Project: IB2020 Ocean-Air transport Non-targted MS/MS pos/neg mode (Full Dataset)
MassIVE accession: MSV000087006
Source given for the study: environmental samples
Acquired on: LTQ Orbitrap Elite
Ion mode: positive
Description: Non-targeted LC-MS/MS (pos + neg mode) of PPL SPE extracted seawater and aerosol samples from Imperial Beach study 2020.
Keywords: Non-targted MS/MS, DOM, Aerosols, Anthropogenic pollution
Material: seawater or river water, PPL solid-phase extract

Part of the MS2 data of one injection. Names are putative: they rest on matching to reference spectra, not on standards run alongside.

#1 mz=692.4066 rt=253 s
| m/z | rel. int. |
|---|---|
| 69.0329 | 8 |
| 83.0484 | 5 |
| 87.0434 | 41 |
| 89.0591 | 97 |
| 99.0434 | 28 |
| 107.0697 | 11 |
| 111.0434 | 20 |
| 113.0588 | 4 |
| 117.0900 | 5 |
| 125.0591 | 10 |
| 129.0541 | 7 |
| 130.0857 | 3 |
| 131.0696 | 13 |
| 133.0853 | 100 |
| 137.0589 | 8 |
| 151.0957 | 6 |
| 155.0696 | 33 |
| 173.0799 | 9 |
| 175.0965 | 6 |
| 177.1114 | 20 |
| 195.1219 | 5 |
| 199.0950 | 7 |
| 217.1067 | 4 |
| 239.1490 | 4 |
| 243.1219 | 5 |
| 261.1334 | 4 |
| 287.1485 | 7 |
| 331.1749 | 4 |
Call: Ion C30H62NO16+, likely [M+NH4]+ of C30H58O16; structure open. Confidence 0.98.
Annotated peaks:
- 69.0329 C4H5O+
- 83.0484 C5H7O+
- 87.0434 C4H7O2+
- 89.0591 C4H9O2+
- 99.0434 C5H7O2+
- 107.0697 C4H11O3+
- 111.0434 C6H7O2+
- 113.0588 C6H9O2+
- 117.0900 C6H13O2+
- 125.0591 C7H9O2+
- 129.0541 C6H9O3+
- 131.0696 C6H11O3+
- 133.0853 C6H13O3+
- 137.0589 C8H9O2+
- 151.0957 C6H15O4+
- 155.0696 C8H11O3+
- 173.0799 C8H13O4+
- 175.0965 C8H15O4+
- 177.1114 C8H17O4+
- 195.1219 C8H19O5+
- 199.0950 C10H15O4+
- 217.1067 C10H17O5+
- 243.1219 C12H19O5+
- 287.1485 C14H23O6+

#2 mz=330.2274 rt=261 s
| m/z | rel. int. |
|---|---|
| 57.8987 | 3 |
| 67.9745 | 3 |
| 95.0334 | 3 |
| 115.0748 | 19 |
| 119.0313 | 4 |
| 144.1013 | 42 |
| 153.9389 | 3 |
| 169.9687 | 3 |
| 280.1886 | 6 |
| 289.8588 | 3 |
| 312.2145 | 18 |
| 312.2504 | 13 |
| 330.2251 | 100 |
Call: Composition C17H32NO5+; not identified further. Confidence 0.98.
Annotated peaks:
- 95.0334 C2H7O4+
- 115.0748 C6H11O2+
- 144.1013 C7H14NO2+
- 280.1886 C16H26NO3+ loss of CH6O2
- 330.2251 C17H32NO5+ (precursor)

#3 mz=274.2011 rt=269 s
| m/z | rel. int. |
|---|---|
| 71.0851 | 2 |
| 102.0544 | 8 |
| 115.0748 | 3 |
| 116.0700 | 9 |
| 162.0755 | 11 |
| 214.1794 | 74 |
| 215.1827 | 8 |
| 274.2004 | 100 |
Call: Composition C14H28NO4+; not identified further. Likely class: Carboxylic acids and derivatives. Confidence 1.00.
Annotated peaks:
- 102.0544 C4H8NO2+
- 116.0700 C5H10NO2+
- 162.0755 C6H12NO4+
- 214.1794 C12H24NO2+ loss of C2H4O2
- 274.2004 C14H28NO4+ (precursor)

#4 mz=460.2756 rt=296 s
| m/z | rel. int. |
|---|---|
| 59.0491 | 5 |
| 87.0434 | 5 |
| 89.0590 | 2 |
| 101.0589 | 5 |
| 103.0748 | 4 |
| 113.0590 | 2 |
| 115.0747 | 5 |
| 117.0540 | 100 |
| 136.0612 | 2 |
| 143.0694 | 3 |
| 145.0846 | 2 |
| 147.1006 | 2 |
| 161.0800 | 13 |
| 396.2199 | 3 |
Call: Ion C19H42NO11+, likely [M+NH4]+ of C19H38O11; structure open. Likely class: Carboxylic acids and derivatives. Confidence 0.97.
Chance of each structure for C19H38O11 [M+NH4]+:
- COC(=O)COCCOCCOCCOCCOCCOCCOCCOCCO (17%)
- O=C(O)CCOCCOCCOCCOCCOCCOCCOCCOCCO (6%)
- other (77%)
Annotated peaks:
- 59.0491 C3H7O+
- 87.0434 C4H7O2+
- 101.0589 C5H9O2+
- 103.0748 C5H11O2+
- 115.0747 C6H11O2+
- 117.0540 C5H9O3+
- 161.0800 C7H13O4+

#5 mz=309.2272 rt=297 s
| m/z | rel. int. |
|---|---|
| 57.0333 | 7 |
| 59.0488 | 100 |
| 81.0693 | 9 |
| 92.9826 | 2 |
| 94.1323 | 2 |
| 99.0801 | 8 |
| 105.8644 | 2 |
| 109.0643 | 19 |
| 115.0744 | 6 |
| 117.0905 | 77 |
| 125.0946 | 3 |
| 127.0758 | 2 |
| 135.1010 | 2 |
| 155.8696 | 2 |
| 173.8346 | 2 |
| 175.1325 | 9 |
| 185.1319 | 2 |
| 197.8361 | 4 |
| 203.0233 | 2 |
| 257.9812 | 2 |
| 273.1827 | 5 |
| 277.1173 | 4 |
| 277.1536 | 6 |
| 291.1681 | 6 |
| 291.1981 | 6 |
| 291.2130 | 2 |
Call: Formula C15H32O6, ion [M+H]+. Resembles PPG (5) (CC(O)COC(C)COC(C)COC(C)COC(C)CO) but not peak for peak; possibly an isomer. Class: Organic oxygen compounds / Organooxygen compounds.
Annotated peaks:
- 57.0333 C3H5O+
- 59.0488 C3H7O+
- 81.0693 C6H9+
- 99.0801 C6H11O+
- 115.0744 C6H11O2+
- 117.0905 C6H13O2+
- 175.1325 C9H19O3+
